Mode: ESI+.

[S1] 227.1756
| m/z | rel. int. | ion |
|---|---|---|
| 83.086 | 4 | C6H11+ |
| 100.112 | 100 | C6H14N+ |
| 209.165 | 31 | C12H21N2O+ |
| 227.176 | 45 | C12H23N2O2+ (precursor) |
Ion formula C12H23N2O2+; adduct and structure open. RT 0.5 min.

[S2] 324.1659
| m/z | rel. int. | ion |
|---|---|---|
| 87.044 | 18 | C4H7O2+ |
| 88.076 | 10 | C4H10NO+ |
| 98.060 | 11 | C5H8NO+ |
| 130.086 | 51 | C6H12NO2+ |
| 144.102 | 13 | C7H14NO2+ |
| 172.097 | 10 | C8H14NO3+ |
| 274.129 | 11 | C12H20NO6+ |
| 288.144 | 17 | C13H22NO6+ |
| 306.155 | 100 | C13H24NO7+ |
| 324.166 | 94 | C13H26NO8+ (precursor) |
Likely formula C13H25NO8 ([M+H]+, ion C13H26NO8+). RT 0.9 min.

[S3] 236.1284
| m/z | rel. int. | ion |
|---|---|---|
| 98.060 | 1 | C5H8NO+ |
| 111.044 | 1 | C6H7O2+ |
| 126.055 | 3 | C6H8NO2+ |
| 176.107 | 5 | C11H14NO+ |
| 186.076 | 1 |  |
| 192.102 | 2 | C11H14NO2+ |
| 204.087 | 2 |  |
| 218.080 | 2 |  |
| 218.117 | 4 | C13H16NO2+ |
| 236.128 | 100 | C13H18NO3+ (precursor) |
Ion formula C13H18NO3+; adduct and structure open. RT 1.1 min.

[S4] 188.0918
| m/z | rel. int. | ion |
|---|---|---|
| 82.065 | 12 | C5H8N+ |
| 83.049 | 44 | C5H7O+ |
| 84.045 | 100 | C4H6NO+ |
| 110.060 | 19 | C6H8NO+ |
| 111.044 | 57 | C6H7O2+ |
| 126.055 | 75 | C6H8NO2+ |
| 128.071 | 69 | C6H10NO2+ |
| 152.071 | 11 | C8H10NO2+ |
| 170.081 | 45 | C8H12NO3+ |
| 188.091 | 11 | C8H14NO4+ (precursor) |
Ion formula C8H14NO4+; adduct and structure open. Likely class: Organooxygen compounds. RT 1.1 min.

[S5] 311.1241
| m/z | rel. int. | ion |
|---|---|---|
| 196.134 | 5 | C11H18NO2+ |
| 231.113 | 5 | C13H15N2O2+ |
| 247.110 | 7 |  |
| 265.118 | 8 | C13H17N2O4+ |
| 275.103 | 14 | C14H15N2O4+ |
| 293.076 | 5 |  |
| 293.113 | 47 | C14H17N2O5+ |
| 293.148 | 5 |  |
| 294.100 | 4 |  |
| 311.125 | 100 | C14H19N2O6+ (precursor) |
Likely formula C14H18N2O6 ([M+H]+, ion C14H19N2O6+). RT 1.1 min.

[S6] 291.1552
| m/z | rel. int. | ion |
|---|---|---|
| 88.076 | 15 | C4H10NO+ |
| 137.071 | 29 | C7H9N2O+ |
| 151.087 | 10 | C8H11N2O+ |
| 169.097 | 77 | C8H13N2O2+ |
| 179.082 | 68 | C9H11N2O2+ |
| 181.097 | 21 | C9H13N2O2+ |
| 193.097 | 100 | C10H13N2O2+ |
| 211.108 | 42 | C10H15N2O3+ |
| 231.134 | 6 | C10H19N2O4+ |
| 249.145 | 42 | C10H21N2O5+ |
Likely formula C12H22N2O6 ([M+H]+, ion C12H23N2O6+). RT 1.2 min.

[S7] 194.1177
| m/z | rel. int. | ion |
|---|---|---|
| 81.070 | 1 | C6H9+ |
| 95.086 | 2 | C7H11+ |
| 107.049 | 2 | C7H7O+ |
| 122.060 | 2 | C7H8NO+ |
| 135.044 | 36 | C8H7O2+ |
| 148.075 | 2 | C9H10NO+ |
| 150.055 | 7 | C8H8NO2+ |
| 176.070 | 4 |  |
| 176.107 | 4 | C11H14NO+ |
| 194.118 | 100 | C11H16NO2+ (precursor) |
Likely formula C11H15NO2 ([M+H]+, ion C11H16NO2+). RT 1.2 min.
Ranked candidates for C11H15NO2 [M+H]+: 2-phenyl-2-(propylamino)acetic acid, CCCNC(C(=O)O)c1ccccc1 13%; 2-phenyl-2-(trimethylazaniumyl)acetate, C[N+](C)(C)C(C(=O)[O-])c1ccccc1 7%; not listed 80%

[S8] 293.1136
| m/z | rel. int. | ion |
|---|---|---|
| 99.044 | 3 | C5H7O2+ |
| 126.055 | 5 | C6H8NO2+ |
| 215.081 | 4 | C12H11N2O2+ |
| 231.113 | 12 | C13H15N2O2+ |
| 247.108 | 4 | C13H15N2O3+ |
| 247.144 | 6 |  |
| 249.124 | 36 | C13H17N2O3+ |
| 275.103 | 10 | C14H15N2O4+ |
| 275.139 | 4 |  |
| 293.114 | 100 | C14H17N2O5+ (precursor) |
Ion formula C14H17N2O5+; adduct and structure open. RT 1.2 min.

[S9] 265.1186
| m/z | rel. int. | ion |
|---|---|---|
| 126.055 | 4 | C6H8NO2+ |
| 128.071 | 2 | C6H10NO2+ |
| 170.081 | 3 | C8H12NO3+ |
| 188.092 | 7 | C8H14NO4+ |
| 204.103 | 2 |  |
| 219.115 | 2 |  |
| 221.128 | 2 | C12H17N2O2+ |
| 247.108 | 20 | C13H15N2O3+ |
| 248.091 | 2 | C13H14NO4+ |
| 265.119 | 100 | C13H17N2O4+ (precursor) |
Ion formula C13H17N2O4+; adduct and structure open. RT 1.2 min.

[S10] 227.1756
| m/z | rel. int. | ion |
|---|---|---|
| 83.086 | 4 |  |
| 100.112 | 100 | C6H14N+ |
| 209.165 | 30 | C12H21N2O+ |
| 210.112 | 4 |  |
| 227.175 | 45 | C12H23N2O2+ (precursor) |
Ion formula C12H23N2O2+; adduct and structure open. RT 1.2 min.

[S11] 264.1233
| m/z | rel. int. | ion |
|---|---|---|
| 83.049 | 4 | C5H7O+ |
| 104.071 | 4 | C4H10NO2+ |
| 111.044 | 6 | C6H7O2+ |
| 126.055 | 6 | C6H8NO2+ |
| 128.070 | 5 | C6H10NO2+ |
| 144.066 | 18 | C6H10NO3+ |
| 196.096 | 4 | C10H14NO3+ |
| 214.107 | 4 | C10H16NO4+ |
| 232.117 | 5 |  |
| 264.124 | 100 | C14H18NO4+ (precursor) |
Ion formula C14H18NO4+; adduct and structure open. RT 1.3 min.

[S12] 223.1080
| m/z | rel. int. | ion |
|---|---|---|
| 123.080 | 2 |  |
| 151.087 | 2 | C8H11N2O+ |
| 163.087 | 3 | C9H11N2O+ |
| 163.111 | 3 |  |
| 177.103 | 9 | C10H13N2O+ |
| 179.081 | 4 |  |
| 205.062 | 4 |  |
| 205.098 | 20 | C11H13N2O2+ |
| 206.081 | 4 | C11H12NO3+ |
| 223.108 | 100 | C11H15N2O3+ (precursor) |
Ion formula C11H15N2O3+; adduct and structure open. RT 1.3 min.

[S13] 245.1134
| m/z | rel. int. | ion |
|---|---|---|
| 88.076 | 10 | C4H10NO+ |
| 99.044 | 7 | C5H7O2+ |
| 136.039 | 6 | C7H6NO2+ |
| 140.070 | 8 | C7H10NO2+ |
| 153.066 | 4 |  |
| 168.066 | 3 |  |
| 185.092 | 27 | C8H13N2O3+ |
| 186.076 | 11 | C8H12NO4+ |
| 203.103 | 100 | C8H15N2O4+ |
| 227.103 | 5 | C10H15N2O4+ |
Ion formula C10H17N2O5+; adduct and structure open. Likely class: Carboxylic acids and derivatives. RT 1.3 min.

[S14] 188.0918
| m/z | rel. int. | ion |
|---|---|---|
| 84.045 | 10 | C4H6NO+ |
| 86.060 | 14 | C4H8NO+ |
| 96.044 | 10 | C5H6NO+ |
| 111.044 | 21 | C6H7O2+ |
| 114.055 | 29 | C5H8NO2+ |
| 126.055 | 11 | C6H8NO2+ |
| 128.071 | 100 | C6H10NO2+ |
| 146.081 | 55 | C6H12NO3+ |
| 156.066 | 27 | C7H10NO3+ |
| 170.081 | 16 | C8H12NO3+ |
Ion formula C8H14NO4+; adduct and structure open. Likely class: Organooxygen compounds. Possibly formed in the source. RT 1.5 min.

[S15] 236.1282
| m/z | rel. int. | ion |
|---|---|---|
| 88.076 | 13 | C4H10NO+ |
| 100.076 | 3 | C5H10NO+ |
| 114.073 | 4 |  |
| 122.060 | 3 | C7H8NO+ |
| 123.103 | 3 |  |
| 132.102 | 9 | C6H14NO2+ |
| 146.081 | 11 | C6H12NO3+ |
| 204.124 | 3 |  |
| 218.118 | 6 | C13H16NO2+ |
| 236.128 | 100 | C13H18NO3+ (precursor) |
Ion formula C13H18NO3+; adduct and structure open. RT 1.6 min.

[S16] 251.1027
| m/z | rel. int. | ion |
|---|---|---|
| 156.066 | 3 | C7H10NO3+ |
| 161.107 | 4 | C10H13N2+ |
| 174.076 | 8 | C7H12NO4+ |
| 183.085 | 2 |  |
| 189.102 | 7 | C11H13N2O+ |
| 205.098 | 3 | C11H13N2O2+ |
| 207.113 | 5 | C11H15N2O2+ |
| 233.092 | 22 | C12H13N2O3+ |
| 233.128 | 5 |  |
| 251.103 | 100 | C12H15N2O4+ (precursor) |
Ion formula C12H15N2O4+; adduct and structure open. RT 1.6 min.

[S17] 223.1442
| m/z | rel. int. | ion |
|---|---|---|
| 96.081 | 100 | C6H10N+ |
| 151.087 | 7 | C8H11N2O+ |
| 161.023 | 9 |  |
| 163.086 | 12 | C9H11N2O+ |
| 177.018 | 11 |  |
| 177.103 | 11 | C10H13N2O+ |
| 179.081 | 20 | C9H11N2O2+ |
| 205.013 | 27 |  |
| 205.097 | 72 |  |
| 223.146 | 78 | C12H19N2O2+ (precursor) |
Ion formula C12H19N2O2+; adduct and structure open. RT 1.7 min.

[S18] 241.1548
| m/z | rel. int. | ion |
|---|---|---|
| 85.065 | 36 | C5H9O+ |
| 96.081 | 100 | C6H10N+ |
| 97.065 | 7 | C6H9O+ |
| 205.135 | 2 |  |
| 223.144 | 73 | C12H19N2O2+ |
| 224.128 | 3 |  |
| 241.155 | 34 | C12H21N2O3+ (precursor) |
Ion formula C12H21N2O3+; adduct and structure open. RT 1.7 min.

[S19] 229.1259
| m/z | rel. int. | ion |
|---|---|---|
| 101.042 | 5 | C5H9S+ |
| 111.044 | 4 | C6H7O2+ |
| 115.058 | 5 | C6H11S+ |
| 128.071 | 5 |  |
| 141.037 | 4 | C7H9OS+ |
| 169.105 | 29 | C10H17S+ |
| 170.081 | 7 |  |
| 183.121 | 5 | C11H19S+ |
| 211.115 | 7 | C12H19OS+ |
| 229.126 | 100 | C12H21O2S+ (precursor) |
Ion formula C12H21O2S+; adduct and structure open. RT 1.7 min.

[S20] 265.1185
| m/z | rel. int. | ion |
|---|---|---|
| 87.044 | 5 | C4H7O2+ |
| 111.044 | 5 | C6H7O2+ |
| 128.071 | 3 | C6H10NO2+ |
| 170.081 | 14 | C8H12NO3+ |
| 177.102 | 3 | C10H13N2O+ |
| 188.092 | 8 | C8H14NO4+ |
| 219.114 | 8 |  |
| 229.097 | 3 | C13H13N2O2+ |
| 247.108 | 23 | C13H15N2O3+ |
| 265.119 | 100 | C13H17N2O4+ (precursor) |
Ion formula C13H17N2O4+; adduct and structure open. RT 1.7 min.

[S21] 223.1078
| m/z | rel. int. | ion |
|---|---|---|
| 96.081 | 11 | C6H10N+ |
| 161.024 | 2 |  |
| 177.019 | 2 |  |
| 177.103 | 2 | C10H13N2O+ |
| 178.086 | 3 | C10H12NO2+ |
| 179.082 | 5 | C9H11N2O2+ |
| 205.013 | 9 |  |
| 205.097 | 26 | C11H13N2O2+ |
| 205.134 | 3 |  |
| 223.108 | 100 | C11H15N2O3+ (precursor) |
Ion formula C11H15N2O3+; adduct and structure open. RT 1.8 min.

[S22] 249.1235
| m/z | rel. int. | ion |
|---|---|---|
| 144.080 | 6 | C10H10N+ |
| 158.081 | 6 | C7H12NO3+ |
| 158.097 | 10 | C11H12N+ |
| 172.099 | 11 | C11H12N2+• |
| 187.123 | 40 | C12H15N2+ |
| 202.086 | 10 | C12H12NO2+ |
| 204.087 | 4 |  |
| 213.103 | 5 | C13H13N2O+ |
| 231.113 | 20 | C13H15N2O2+ |
| 249.124 | 100 | C13H17N2O3+ (precursor) |
Likely formula C13H16N2O3 ([M+H]+, ion C13H17N2O3+). RT 1.8 min.

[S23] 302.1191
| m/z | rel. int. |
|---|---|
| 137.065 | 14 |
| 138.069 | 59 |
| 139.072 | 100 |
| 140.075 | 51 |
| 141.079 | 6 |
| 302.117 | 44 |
No confident match or formula. RT 1.8 min.

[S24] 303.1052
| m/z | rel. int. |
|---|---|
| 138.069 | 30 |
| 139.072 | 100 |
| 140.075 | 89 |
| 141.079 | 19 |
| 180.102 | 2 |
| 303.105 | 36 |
No annotation. RT 1.9 min.

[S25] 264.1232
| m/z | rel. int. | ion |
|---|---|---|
| 81.034 | 3 | C5H5O+ |
| 113.060 | 4 | C6H9O2+ |
| 126.055 | 3 | C6H8NO2+ |
| 170.081 | 2 | C8H12NO3+ |
| 182.081 | 4 | C9H12NO3+ |
| 197.081 | 3 | C10H13O4+ |
| 200.091 | 2 | C9H14NO4+ |
| 218.117 | 3 | C13H16NO2+ |
| 246.112 | 17 | C14H16NO3+ |
| 264.123 | 100 | C14H18NO4+ (precursor) |
Ion formula C14H18NO4+; adduct and structure open. RT 2.0 min.

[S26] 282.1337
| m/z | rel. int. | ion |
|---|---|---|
| 149.096 | 7 | C10H13O+ |
| 151.075 | 8 | C9H11O2+ |
| 178.086 | 10 | C10H12NO2+ |
| 194.117 | 12 | C11H16NO2+ |
| 224.092 | 10 | C11H14NO4+ |
| 236.128 | 27 | C13H18NO3+ |
| 238.144 | 7 | C13H20NO3+ |
| 264.085 | 7 |  |
| 264.120 | 8 |  |
| 282.134 | 100 | C14H20NO5+ (precursor) |
Likely formula C14H19NO5 ([M+H]+, ion C14H20NO5+). RT 2.0 min.
Ranked candidates for C14H19NO5 [M+H]+: CC(=O)C=CC=C(C)C1CNC(C(=O)O)C1CC(=O)O (in silico) 22%; not listed 78%

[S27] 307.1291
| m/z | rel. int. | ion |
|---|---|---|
| 139.039 | 4 | C7H7O3+ |
| 243.114 | 5 |  |
| 245.129 | 4 | C14H17N2O2+ |
| 261.124 | 8 | C14H17N2O3+ |
| 262.128 | 4 |  |
| 263.139 | 3 | C14H19N2O3+ |
| 271.109 | 6 |  |
| 289.082 | 3 |  |
| 289.118 | 56 | C15H17N2O4+ |
| 307.129 | 100 | C15H19N2O5+ (precursor) |
Ion formula C15H19N2O5+; adduct and structure open. RT 2.0 min.

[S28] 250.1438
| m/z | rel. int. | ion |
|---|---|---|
| 124.075 | 1 | C7H10NO+ |
| 176.107 | 4 | C11H14NO+ |
| 188.107 | 1 | C12H14NO+ |
| 190.123 | 2 | C12H16NO+ |
| 204.102 | 2 | C12H14NO2+ |
| 206.117 | 1 | C12H16NO2+ |
| 232.096 | 3 |  |
| 232.133 | 3 | C14H18NO2+ |
| 233.137 | 1 |  |
| 250.144 | 100 | C14H20NO3+ (precursor) |
Ion formula C14H20NO3+; adduct and structure open. RT 2.1 min.

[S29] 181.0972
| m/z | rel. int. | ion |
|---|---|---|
| 111.968 | 3 |  |
| 123.042 | 2 |  |
| 123.081 | 4 |  |
| 135.081 | 3 |  |
| 135.092 | 13 | C8H11N2+ |
| 136.076 | 3 | C8H10NO+ |
| 153.102 | 65 | C8H13N2O+ |
| 163.087 | 19 | C9H11N2O+ |
| 164.072 | 2 |  |
| 181.097 | 100 | C9H13N2O2+ (precursor) |
Ion formula C9H13N2O2+; adduct and structure open. RT 2.1 min.

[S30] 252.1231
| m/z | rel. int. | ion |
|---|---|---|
| 162.091 | 10 | C10H12NO+ |
| 178.086 | 13 | C10H12NO2+ |
| 192.102 | 6 | C11H14NO2+ |
| 206.082 | 14 | C11H12NO3+ |
| 206.116 | 7 |  |
| 216.102 | 11 | C13H14NO2+ |
| 220.097 | 9 | C12H14NO3+ |
| 234.078 | 12 |  |
| 234.113 | 100 | C13H16NO3+ |
| 252.124 | 99 | C13H18NO4+ (precursor) |
Likely formula C13H17NO4 ([M+H]+, ion C13H18NO4+). RT 2.2 min.

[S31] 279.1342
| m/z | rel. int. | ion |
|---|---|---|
| 87.044 | 2 | C4H7O2+ |
| 111.044 | 2 | C6H7O2+ |
| 113.060 | 2 | C6H9O2+ |
| 219.112 | 2 | C12H15N2O2+ |
| 233.129 | 4 | C13H17N2O2+ |
| 243.114 | 4 |  |
| 247.109 | 2 | C13H15N2O3+ |
| 261.089 | 3 |  |
| 261.123 | 16 | C14H17N2O3+ |
| 279.134 | 100 | C14H19N2O4+ (precursor) |
Tentative composition C14H19N2O4+. RT 2.2 min.

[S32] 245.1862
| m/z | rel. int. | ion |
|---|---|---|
| 83.086 | 3 | C6H11+ |
| 100.112 | 85 | C6H14N+ |
| 101.060 | 2 |  |
| 111.044 | 2 |  |
| 117.139 | 7 | C6H17N2+ |
| 209.165 | 20 | C12H21N2O+ |
| 210.149 | 4 | C12H20NO2+ |
| 227.175 | 10 | C12H23N2O2+ |
| 245.186 | 100 | C12H25N2O3+ (precursor) |
Likely formula C12H24N2O3 ([M+H]+, ion C12H25N2O3+). RT 2.2 min.
Ranked candidates for C12H24N2O3 [M+H]+: 6-(6-aminohexylamino)-6-oxohexanoic acid, NCCCCCCNC(=O)CCCCC(=O)O (in silico) 22%; not listed 78%

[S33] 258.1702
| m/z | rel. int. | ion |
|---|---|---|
| 96.081 | 8 | C6H10N+ |
| 114.091 | 27 | C6H12NO+ |
| 128.070 | 7 | C6H10NO2+ |
| 139.076 | 6 | C8H11O2+ |
| 140.107 | 60 | C8H14NO+ |
| 240.122 | 8 |  |
| 240.159 | 17 | C13H22NO3+ |
| 241.127 | 6 |  |
| 241.155 | 10 |  |
| 258.171 | 100 | C13H24NO4+ (precursor) |
Likely formula C13H23NO4 ([M+H]+, ion C13H24NO4+). RT 2.3 min.

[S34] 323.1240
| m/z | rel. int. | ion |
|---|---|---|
| 179.081 | 7 | C9H11N2O2+ |
| 259.109 | 8 |  |
| 261.123 | 8 | C14H17N2O3+ |
| 263.103 | 7 | C13H15N2O4+ |
| 277.119 | 18 | C14H17N2O4+ |
| 287.103 | 7 | C15H15N2O4+ |
| 305.113 | 30 | C15H17N2O5+ |
| 305.148 | 11 |  |
| 306.098 | 11 | C15H16NO6+ |
| 323.125 | 100 | C15H19N2O6+ (precursor) |
Ion formula C15H19N2O6+; adduct and structure open. RT 2.3 min.

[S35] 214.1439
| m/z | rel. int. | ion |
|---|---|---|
| 86.097 | 28 | C5H12N+ |
| 119.085 | 9 | C9H11+ |
| 136.112 | 15 | C9H14N+ |
| 140.071 | 18 | C7H10NO2+ |
| 154.123 | 10 | C9H16NO+ |
| 168.139 | 11 | C10H18NO+ |
| 186.149 | 13 | C10H20NO2+ |
| 196.024 | 8 |  |
| 196.133 | 34 | C11H18NO2+ |
| 214.144 | 100 | C11H20NO3+ (precursor) |
Ion formula C11H20NO3+; adduct and structure open. RT 2.3 min.

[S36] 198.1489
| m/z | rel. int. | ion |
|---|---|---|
| 84.081 | 5 | C5H10N+ |
| 137.089 | 3 |  |
| 138.092 | 1 | C8H12NO+ |
| 138.128 | 13 | C9H16N+ |
| 152.070 | 2 |  |
| 166.087 | 3 |  |
| 180.030 | 1 |  |
| 180.066 | 6 |  |
| 180.139 | 2 | C11H18NO+ |
| 198.149 | 100 | C11H20NO2+ (precursor) |
Ion formula C11H20NO2+; adduct and structure open. RT 2.4 min.

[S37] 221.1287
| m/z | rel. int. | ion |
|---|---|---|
| 146.084 | 16 | C9H10N2+• |
| 147.091 | 2 |  |
| 175.123 | 45 | C11H15N2+ |
| 188.094 | 4 |  |
| 203.118 | 85 | C12H15N2O+ |
| 221.129 | 100 | C12H17N2O2+ (precursor) |
Ion formula C12H17N2O2+; adduct and structure open. RT 2.4 min.

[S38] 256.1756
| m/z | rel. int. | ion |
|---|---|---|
| 89.060 | 100 | C4H9O2+ |
| 107.070 | 3 |  |
| 133.086 | 72 | C6H13O3+ |
| 149.070 | 2 |  |
| 150.074 | 6 |  |
| 151.077 | 4 |  |
| 151.096 | 6 | C6H15O4+ |
| 177.112 | 11 | C8H17O4+ |
| 195.123 | 5 | C8H19O5+ |
| 239.149 | 78 | C10H23O6+ |
[M+NH4]+ of C10H22O6: pentaethylene glycol, OCCOCCOCCOCCOCCO. Likely class: Organooxygen compounds. RT 2.5 min.
Ranked candidates for C10H22O6 [M+NH4]+: pentaethylene glycol, OCCOCCOCCOCCOCCO 91%; not listed 9%

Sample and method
Source given for the study: environmental samples
MS platform: Q Exactive
Extract: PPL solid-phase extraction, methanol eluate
Setting: dark incubation experiment
Material: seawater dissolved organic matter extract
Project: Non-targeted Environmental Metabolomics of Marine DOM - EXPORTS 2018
